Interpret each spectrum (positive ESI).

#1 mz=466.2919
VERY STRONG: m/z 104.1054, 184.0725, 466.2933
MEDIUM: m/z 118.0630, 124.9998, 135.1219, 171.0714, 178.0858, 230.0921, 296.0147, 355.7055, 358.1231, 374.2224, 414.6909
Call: Lipid: LPC 14:1 (C22H44NO7P, [M+H]+). RT = 3.8 min.
Peak assignments: 466.2933 C22H45NO7P+ precursor; 230.0921 C10H17NO3P+; 184.0725 C5H15NO4P+; 178.0858 C10H12NO2+; 124.9998 C2H6O4P+

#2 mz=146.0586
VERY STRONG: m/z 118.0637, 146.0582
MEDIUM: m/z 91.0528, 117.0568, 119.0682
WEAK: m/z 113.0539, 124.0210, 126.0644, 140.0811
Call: Composition C9H8NO+; not identified further. RT = 0.8 min.
Peak assignments: 146.0582 C9H8NO+ precursor; 118.0637 C8H8N+ loss of CO; 117.0568 C8H7N+•; 91.0528 C7H7+ loss of C2HNO

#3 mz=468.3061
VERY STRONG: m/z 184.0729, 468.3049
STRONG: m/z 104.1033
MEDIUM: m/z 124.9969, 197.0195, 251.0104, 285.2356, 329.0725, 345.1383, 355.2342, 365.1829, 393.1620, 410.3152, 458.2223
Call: Composition C22H47NO7P+; not identified further. Likely class: Glycerophospholipids. RT = 4.2 min.
Peak assignments: 468.3049 C22H47NO7P+ precursor; 197.0195 C5H10O6P+; 184.0729 C5H15NO4P+

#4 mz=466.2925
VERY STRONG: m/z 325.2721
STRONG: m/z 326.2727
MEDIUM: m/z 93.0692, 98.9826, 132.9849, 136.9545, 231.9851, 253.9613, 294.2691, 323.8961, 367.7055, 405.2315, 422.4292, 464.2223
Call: LPE 17:1, C22H44NO7P, [M+H]+; lysophosphatidylethanolamine by its class-specific fragments. RT = 4.6 min.
Peak assignments: 325.2721 C20H37O3+; 93.0692 C7H9+

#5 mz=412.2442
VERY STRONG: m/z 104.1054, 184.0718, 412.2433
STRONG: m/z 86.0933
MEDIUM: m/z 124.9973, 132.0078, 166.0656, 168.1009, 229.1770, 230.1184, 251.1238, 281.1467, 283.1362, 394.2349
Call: [M+H]+ of LPC 10:0, C18H38NO7P (rule-based lipid annotation). RT = 3.2 min.
Peak assignments: 412.2433 C18H39NO7P+ precursor; 394.2349 C18H37NO6P+ loss of H2O; 184.0718 C5H15NO4P+; 168.1009 C9H14NO2+; 166.0656 C12H8N+

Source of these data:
Study organism: Homo sapiens
Mass spectrometer: maXis
Setting: anaerobic
Medium: reinforced clostridial medium
Material: culture supernatant
Method: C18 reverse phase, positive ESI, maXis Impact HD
Extract: SPE, 100% methanol elution
Study: HMP cultures full set
Keywords: bacteria, cultures, gut
Accession: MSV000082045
